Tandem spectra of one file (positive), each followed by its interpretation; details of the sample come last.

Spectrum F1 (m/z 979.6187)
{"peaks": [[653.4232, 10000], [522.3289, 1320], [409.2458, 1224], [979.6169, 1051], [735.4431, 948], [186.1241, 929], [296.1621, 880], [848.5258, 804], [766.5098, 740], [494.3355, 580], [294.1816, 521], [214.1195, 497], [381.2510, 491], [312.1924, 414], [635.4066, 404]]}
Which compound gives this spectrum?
Not annotated. RT = 6.2 min

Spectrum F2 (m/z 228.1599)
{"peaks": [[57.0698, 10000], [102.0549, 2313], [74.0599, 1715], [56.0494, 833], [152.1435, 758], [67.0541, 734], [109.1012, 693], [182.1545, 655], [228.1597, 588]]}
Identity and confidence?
Ion C12H22NO3+, likely [M+H]+ of C12H21NO3; structure open. Class: Carboxylic acids and derivatives. RT = 6.3 min.
Structure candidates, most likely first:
C8-homoserine lactone, CCCCCCCC(=O)NC1CCOC1=O as [M+H]+: 0.30
N-(octanoyl)-homoserine, CCCCCCCC(=O)NC(CCO)C(=O)O as [M+H-H2O]+: 0.04
none of these: 0.66
Peaks:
228.1597 C12H22NO3+ precursor
182.1545 C11H20NO+ loss of CH2O2
152.1435 C10H18N+ loss of C2H4O3
109.1012 C8H13+ loss of C4H9NO3
102.0549 C4H8NO2+ loss of C8H14O
74.0599 C3H8NO+ loss of C9H14O2
67.0541 C5H7+ loss of C7H15NO3
57.0698 C4H9+ loss of C8H13NO3
56.0494 C3H6N+ loss of C9H16O3

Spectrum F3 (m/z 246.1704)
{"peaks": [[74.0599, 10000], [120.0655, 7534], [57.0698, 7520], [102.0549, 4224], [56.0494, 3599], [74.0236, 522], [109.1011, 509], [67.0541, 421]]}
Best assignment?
Ion formula C12H24NO4+; adduct and structure open. RT = 6.3 min.
Peaks:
120.0655 C4H10NO3+ loss of C8H14O
109.1011 C8H13+ loss of C4H11NO4
102.0549 C4H8NO2+ loss of C8H16O2
74.0599 C3H8NO+ loss of C9H16O3
74.0236 C2H4NO2+ loss of C10H20O2
67.0541 C5H7+ loss of C7H17NO4
57.0698 C4H9+ loss of C8H15NO4
56.0494 C3H6N+ loss of C9H18O4

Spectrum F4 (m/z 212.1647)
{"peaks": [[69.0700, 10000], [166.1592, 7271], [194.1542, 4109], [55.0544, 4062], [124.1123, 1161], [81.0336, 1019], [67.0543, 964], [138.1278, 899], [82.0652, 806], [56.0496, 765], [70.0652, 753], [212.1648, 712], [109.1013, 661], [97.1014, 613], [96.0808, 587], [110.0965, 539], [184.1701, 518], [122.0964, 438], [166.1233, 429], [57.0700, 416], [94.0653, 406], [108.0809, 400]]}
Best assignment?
Ion formula C12H22NO2+; adduct and structure open. RT = 6.3 min.
Peaks:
212.1648 C12H22NO2+ precursor
194.1542 C12H20NO+ loss of H2O
184.1701 C11H22NO+ loss of CO
166.1592 C11H20N+ loss of CH2O2
166.1233 C10H16NO+ loss of C2H6O
138.1278 C9H16N+ loss of C3H6O2
124.1123 C8H14N+ loss of C4H8O2
122.0964 C8H12N+ loss of C4H10O2
110.0965 C7H12N+ loss of C5H10O2
109.1013 C8H13+ loss of C4H9NO2
108.0809 C7H10N+ loss of C5H12O2
97.1014 C7H13+ loss of C5H9NO2
96.0808 C6H10N+ loss of C6H12O2
94.0653 C6H8N+ loss of C6H14O2
82.0652 C5H8N+ loss of C7H14O2
81.0336 C5H5O+ loss of C7H17NO
70.0652 C4H8N+ loss of C8H14O2
69.0700 C5H9+ loss of C7H13NO2
67.0543 C5H7+ loss of C7H15NO2
57.0700 C4H9+ loss of C8H13NO2
56.0496 C3H6N+ loss of C9H16O2
55.0544 C4H7+ loss of C8H15NO2

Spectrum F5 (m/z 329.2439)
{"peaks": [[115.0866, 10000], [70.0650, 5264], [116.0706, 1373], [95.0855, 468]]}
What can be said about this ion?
Ion C17H33N2O4+, likely [M+H]+ of C17H32N2O4; structure open. RT = 6.3 min.
Peaks:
116.0706 C5H10NO2+
115.0866 C5H11N2O+
95.0855 C7H11+
70.0650 C4H8N+

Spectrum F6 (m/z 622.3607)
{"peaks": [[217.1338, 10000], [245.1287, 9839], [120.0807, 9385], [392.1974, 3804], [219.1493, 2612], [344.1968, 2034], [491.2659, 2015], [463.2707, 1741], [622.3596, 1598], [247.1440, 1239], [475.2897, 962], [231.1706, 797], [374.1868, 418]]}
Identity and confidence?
Ion C34H48N5O6+, likely [M+H]+ of C34H47N5O6; structure open. RT = 6.3 min.
Peaks:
622.3596 C34H48N5O6+ precursor
491.2659 C28H35N4O4+ loss of C6H13NO2
475.2897 C25H39N4O5+ loss of C9H9NO
463.2707 C27H35N4O3+ loss of C7H13NO3
392.1974 C23H26N3O3+
374.1868 C23H24N3O2+
344.1968 C19H26N3O3+
247.1440 C14H19N2O2+
245.1287 C14H17N2O2+
231.1706 C11H23N2O3+
219.1493 C13H19N2O+
217.1338 C13H17N2O+
120.0807 C8H10N+

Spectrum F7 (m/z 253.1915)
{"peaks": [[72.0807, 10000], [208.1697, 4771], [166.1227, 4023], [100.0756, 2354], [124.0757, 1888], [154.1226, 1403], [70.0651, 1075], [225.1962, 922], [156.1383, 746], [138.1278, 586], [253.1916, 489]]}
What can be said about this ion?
Ion formula C14H25N2O2+; adduct and structure open. RT = 6.4 min.
Peaks:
253.1916 C14H25N2O2+ precursor
225.1962 C13H25N2O+ loss of CO
208.1697 C13H22NO+ loss of CH3NO
166.1227 C10H16NO+ loss of C4H9NO
156.1383 C9H18NO+ loss of C5H7NO
154.1226 C9H16NO+ loss of C5H9NO
138.1278 C9H16N+ loss of C5H9NO2
124.0757 C7H10NO+ loss of C7H15NO
100.0756 C5H10NO+ loss of C9H15NO
72.0807 C4H10N+ loss of C10H15NO2
70.0651 C4H8N+ loss of C10H17NO2

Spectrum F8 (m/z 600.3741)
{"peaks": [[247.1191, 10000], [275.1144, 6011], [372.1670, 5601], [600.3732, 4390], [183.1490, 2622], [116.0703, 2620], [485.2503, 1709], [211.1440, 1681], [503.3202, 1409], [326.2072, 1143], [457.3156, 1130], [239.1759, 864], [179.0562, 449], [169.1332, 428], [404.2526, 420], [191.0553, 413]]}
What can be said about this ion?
Ion C30H51N5NaO6+, likely [M+Na]+ of C30H51N5O6; structure open. This ion alone may not settle the call. RT = 6.4 min.
Peaks:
600.3732 C30H51N5NaO6+ precursor
503.3202 C25H44N4NaO5+ loss of C5H7NO
485.2503 C24H36N3NaO6+•
372.1670 C18H25N2NaO5+•
326.2072 C16H28N3O4+
247.1191 C12H15N4O2+
239.1759 C13H23N2O2+
211.1440 C11H19N2O2+
191.0553 C7H11O6+
183.1490 C10H19N2O+
179.0562 C7H7N4O2+
169.1332 C9H17N2O+
116.0703 C5H10NO2+

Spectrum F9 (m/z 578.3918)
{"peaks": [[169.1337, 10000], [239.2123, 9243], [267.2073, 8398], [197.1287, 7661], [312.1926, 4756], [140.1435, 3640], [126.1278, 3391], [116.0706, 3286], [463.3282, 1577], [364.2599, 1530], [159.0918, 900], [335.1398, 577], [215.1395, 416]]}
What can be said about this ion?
Ion C30H52N5O6+, likely [M+H]+ of C30H51N5O6; structure open. RT = 6.4 min.
Peaks:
463.3282 C25H43N4O4+ loss of C5H9NO2
364.2599 C20H34N3O3+
312.1926 C15H26N3O4+
267.2073 C15H27N2O2+
239.2123 C14H27N2O+
215.1395 C10H19N2O3+
197.1287 C10H17N2O2+
169.1337 C9H17N2O+
159.0918 C10H11N2+
140.1435 C9H18N+
126.1278 C8H16N+
116.0706 C5H10NO2+

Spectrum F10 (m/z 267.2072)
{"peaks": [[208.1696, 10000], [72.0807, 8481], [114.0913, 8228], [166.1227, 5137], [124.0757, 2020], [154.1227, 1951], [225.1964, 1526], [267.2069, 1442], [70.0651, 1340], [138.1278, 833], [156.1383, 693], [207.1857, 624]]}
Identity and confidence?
Ion formula C15H27N2O2+; adduct and structure open. RT = 6.5 min.
Peaks:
267.2069 C15H27N2O2+ precursor
225.1964 C13H25N2O+ loss of C2H2O
208.1696 C13H22NO+ loss of C2H5NO
207.1857 C13H23N2+ loss of C2H4O2
166.1227 C10H16NO+ loss of C5H11NO
156.1383 C9H18NO+ loss of C6H9NO
154.1227 C9H16NO+ loss of C6H11NO
138.1278 C9H16N+ loss of C6H11NO2
124.0757 C7H10NO+ loss of C8H17NO
114.0913 C6H12NO+ loss of C9H15NO
72.0807 C4H10N+ loss of C11H17NO2
70.0651 C4H8N+ loss of C11H19NO2

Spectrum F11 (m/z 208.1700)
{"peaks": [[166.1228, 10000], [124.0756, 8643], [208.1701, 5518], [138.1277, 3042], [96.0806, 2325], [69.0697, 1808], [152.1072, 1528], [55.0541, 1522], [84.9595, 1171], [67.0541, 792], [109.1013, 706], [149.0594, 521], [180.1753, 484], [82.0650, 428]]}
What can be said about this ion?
Ion formula C13H22NO+; adduct and structure open. RT = 6.5 min.
Peaks:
208.1701 C13H22NO+ precursor
180.1753 C12H22N+ loss of CO
166.1228 C10H16NO+ loss of C3H6
152.1072 C9H14NO+ loss of C4H8
138.1277 C9H16N+ loss of C4H6O
124.0756 C7H10NO+ loss of C6H12
109.1013 C8H13+ loss of C5H9NO
96.0806 C6H10N+ loss of C7H12O
82.0650 C5H8N+ loss of C8H14O
69.0697 C5H9+ loss of C8H13NO
67.0541 C5H7+ loss of C8H15NO
55.0541 C4H7+ loss of C9H15NO

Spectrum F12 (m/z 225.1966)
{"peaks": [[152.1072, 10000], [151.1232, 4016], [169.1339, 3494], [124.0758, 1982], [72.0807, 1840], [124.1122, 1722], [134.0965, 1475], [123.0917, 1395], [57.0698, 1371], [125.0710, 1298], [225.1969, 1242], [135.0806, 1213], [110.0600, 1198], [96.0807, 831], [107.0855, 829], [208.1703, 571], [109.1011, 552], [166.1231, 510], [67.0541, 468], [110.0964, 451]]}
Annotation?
Ion formula C13H25N2O+; adduct and structure open. RT = 6.5 min.
Peaks:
225.1969 C13H25N2O+ precursor
208.1703 C13H22NO+ loss of NH3
169.1339 C9H17N2O+ loss of C4H8
166.1231 C10H16NO+ loss of C3H9N
152.1072 C9H14NO+ loss of C4H11N
151.1232 C9H15N2+ loss of C4H10O
125.0710 C6H9N2O+ loss of C7H16
124.1122 C8H14N+ loss of C5H11NO
124.0758 C7H10NO+ loss of C6H15N
123.0917 C7H11N2+ loss of C6H14O
110.0964 C7H12N+ loss of C6H13NO
110.0600 C6H8NO+ loss of C7H17N
109.1011 C8H13+ loss of C5H12N2O
107.0855 C8H11+ loss of C5H14N2O
96.0807 C6H10N+ loss of C7H15NO
72.0807 C4H10N+ loss of C9H15NO
67.0541 C5H7+ loss of C8H18N2O
57.0698 C4H9+ loss of C9H16N2O

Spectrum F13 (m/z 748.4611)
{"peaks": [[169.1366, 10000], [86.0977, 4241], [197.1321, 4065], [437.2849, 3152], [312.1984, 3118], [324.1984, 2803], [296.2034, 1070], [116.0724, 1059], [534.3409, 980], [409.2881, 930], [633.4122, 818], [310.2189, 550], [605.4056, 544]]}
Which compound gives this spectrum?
Unknown. RT = 6.5 min

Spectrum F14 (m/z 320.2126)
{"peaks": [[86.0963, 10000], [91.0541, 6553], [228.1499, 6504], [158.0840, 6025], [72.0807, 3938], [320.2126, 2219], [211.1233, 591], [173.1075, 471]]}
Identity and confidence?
Ion formula C21H26N3+; adduct and structure open. RT = 6.5 min.
Peaks:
320.2126 C21H26N3+ precursor
228.1499 C14H18N3+ loss of C7H8
211.1233 C14H15N2+ loss of C7H11N
173.1075 C11H13N2+ loss of C10H13N
158.0840 C10H10N2+•
91.0541 C7H7+
86.0963 C5H12N+
72.0807 C4H10N+

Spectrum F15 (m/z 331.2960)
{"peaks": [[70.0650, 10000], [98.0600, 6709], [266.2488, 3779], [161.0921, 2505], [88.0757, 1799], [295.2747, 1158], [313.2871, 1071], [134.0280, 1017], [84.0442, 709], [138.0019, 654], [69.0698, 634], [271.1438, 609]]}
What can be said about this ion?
Tentative composition C18H39N2O3+. RT = 6.5 min.
Peaks:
295.2747 C18H35N2O+ loss of 2 H2O
266.2488 C17H32NO+ loss of CH7NO2
161.0921 C6H13N2O3+ loss of C12H26
98.0600 C5H8NO+
88.0757 C4H10NO+
84.0442 C4H6NO+
70.0650 C4H8N+
69.0698 C5H9+

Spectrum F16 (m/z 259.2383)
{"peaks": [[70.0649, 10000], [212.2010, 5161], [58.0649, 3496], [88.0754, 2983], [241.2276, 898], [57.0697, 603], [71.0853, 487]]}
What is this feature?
Ion C14H31N2O2+, likely [M+H]+ of C14H30N2O2; structure open. RT = 6.5 min.
Peaks:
241.2276 C14H29N2O+ loss of H2O
212.2010 C13H26NO+ loss of CH5NO
88.0754 C4H10NO+ loss of C10H21NO
71.0853 C5H11+ loss of C9H20N2O2
70.0649 C4H8N+ loss of C10H23NO2
58.0649 C3H8N+
57.0697 C4H9+

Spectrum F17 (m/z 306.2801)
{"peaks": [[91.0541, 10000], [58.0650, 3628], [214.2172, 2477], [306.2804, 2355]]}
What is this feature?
Ion C20H36NO+, likely [M]+ of C20H36NO; structure open. RT = 6.5 min.
Structure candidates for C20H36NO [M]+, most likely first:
CCCCCCCCCCCC[N+](C)(O)Cc1ccccc1 (in silico): 0.07
C[N+](C)(CCCCCCCCCCCO)Cc1ccccc1 (in silico): 0.06
none of these: 0.87
Peaks:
306.2804 C20H36NO+ precursor
214.2172 C13H28NO+ loss of C7H8
91.0541 C7H7+
58.0650 C3H8N+

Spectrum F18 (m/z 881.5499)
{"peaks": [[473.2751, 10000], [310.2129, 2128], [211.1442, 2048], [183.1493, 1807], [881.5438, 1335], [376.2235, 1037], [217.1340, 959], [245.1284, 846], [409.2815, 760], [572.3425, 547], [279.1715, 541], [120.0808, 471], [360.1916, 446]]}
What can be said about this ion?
Unassigned. RT = 6.5 min

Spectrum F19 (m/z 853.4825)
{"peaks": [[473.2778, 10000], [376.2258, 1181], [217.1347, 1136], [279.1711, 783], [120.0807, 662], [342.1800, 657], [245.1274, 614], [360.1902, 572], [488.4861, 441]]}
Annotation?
Unknown. RT = 6.6 min

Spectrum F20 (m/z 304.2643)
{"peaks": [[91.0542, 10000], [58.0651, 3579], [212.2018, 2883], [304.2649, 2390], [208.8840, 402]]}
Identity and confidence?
Ion C20H34NO+, likely [M]+ of C20H34NO; structure open. RT = 6.6 min.
Structure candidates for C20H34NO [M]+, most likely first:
CC(=O)CCCCCCCCC[N+](C)(C)Cc1ccccc1 (in silico): 0.22
none of these: 0.78
Peaks:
304.2649 C20H34NO+ precursor
212.2018 C13H26NO+ loss of C7H8
91.0542 C7H7+
58.0651 C3H8N+

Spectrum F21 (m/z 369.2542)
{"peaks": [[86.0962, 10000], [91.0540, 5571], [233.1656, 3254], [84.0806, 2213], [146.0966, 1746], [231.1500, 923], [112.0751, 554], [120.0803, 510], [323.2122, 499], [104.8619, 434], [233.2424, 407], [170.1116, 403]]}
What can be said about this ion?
Ion formula C23H33N2O2+; adduct and structure open. RT = 6.6 min.
Peaks:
323.2122 C21H27N2O+ loss of C2H6O
233.1656 C14H21N2O+ loss of C9H12O
231.1500 C14H19N2O+ loss of C9H14O
146.0966 C10H12N+
120.0803 C8H10N+
112.0751 C6H10NO+
91.0540 C7H7+
86.0962 C5H12N+
84.0806 C5H10N+

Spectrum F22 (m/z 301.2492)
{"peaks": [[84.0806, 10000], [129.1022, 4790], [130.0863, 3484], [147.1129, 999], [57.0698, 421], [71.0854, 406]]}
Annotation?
Neutral formula C16H32N2O3 ([M+H]+); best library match Lys-C10:0, SMILES C(CCCCC)CCCC(=O)NC(CCCCN)C(=O)O. The isomer C10:0 N-Acyl Lysine (CCCCCCCCCC(=O)NCCCCC(N)C(=O)O) fits about as well. RT = 6.6 min.
Peaks:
147.1129 C6H15N2O2+ loss of C10H18O
130.0863 C6H12NO2+ loss of C10H21NO
129.1022 C6H13N2O+ loss of C10H20O2
84.0806 C5H10N+
71.0854 C5H11+
57.0698 C4H9+

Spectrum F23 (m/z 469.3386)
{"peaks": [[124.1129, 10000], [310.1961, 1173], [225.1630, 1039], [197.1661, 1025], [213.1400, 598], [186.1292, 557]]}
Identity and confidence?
No annotation. RT = 6.6 min

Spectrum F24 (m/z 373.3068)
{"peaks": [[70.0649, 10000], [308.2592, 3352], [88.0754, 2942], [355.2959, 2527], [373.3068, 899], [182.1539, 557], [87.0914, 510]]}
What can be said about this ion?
Ion C20H41N2O4+, likely [M+H]+ of C20H40N2O4; structure open. RT = 6.6 min.
Peaks:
373.3068 C20H41N2O4+ precursor
355.2959 C20H39N2O3+ loss of H2O
308.2592 C19H34NO2+ loss of CH7NO2
182.1539 C11H20NO+ loss of C9H21NO3
88.0754 C4H10NO+
87.0914 C4H11N2+
70.0649 C4H8N+

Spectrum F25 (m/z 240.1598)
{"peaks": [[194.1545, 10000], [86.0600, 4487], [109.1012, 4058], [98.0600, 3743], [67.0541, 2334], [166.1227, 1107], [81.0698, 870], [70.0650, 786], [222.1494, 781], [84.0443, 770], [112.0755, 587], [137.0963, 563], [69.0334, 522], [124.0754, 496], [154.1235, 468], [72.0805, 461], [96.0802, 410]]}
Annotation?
Ion C13H22NO3+, likely [M+H]+ of C13H21NO3; structure open. RT = 6.7 min.
Peaks:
222.1494 C13H20NO2+ loss of H2O
194.1545 C12H20NO+ loss of CH2O2
166.1227 C10H16NO+ loss of C3H6O2
154.1235 C9H16NO+ loss of C4H6O2
137.0963 C9H13O+ loss of C4H9NO2
124.0754 C7H10NO+ loss of C6H12O2
112.0755 C6H10NO+ loss of C7H12O2
109.1012 C8H13+ loss of C5H9NO3
98.0600 C5H8NO+ loss of C8H14O2
96.0802 C6H10N+ loss of C7H12O3
86.0600 C4H8NO+ loss of C9H14O2
84.0443 C4H6NO+ loss of C9H16O2
81.0698 C6H9+ loss of C7H13NO3
72.0805 C4H10N+ loss of C9H12O3
70.0650 C4H8N+ loss of C9H14O3
69.0334 C4H5O+ loss of C9H17NO2
67.0541 C5H7+ loss of C8H15NO3

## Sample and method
Organism or sample type: Burkholderia
Acquired on: Orbitrap ID-X
Run details: extract: butanol; method: Orbitrap ID-X LC-MS/MS; medium: M20
Project: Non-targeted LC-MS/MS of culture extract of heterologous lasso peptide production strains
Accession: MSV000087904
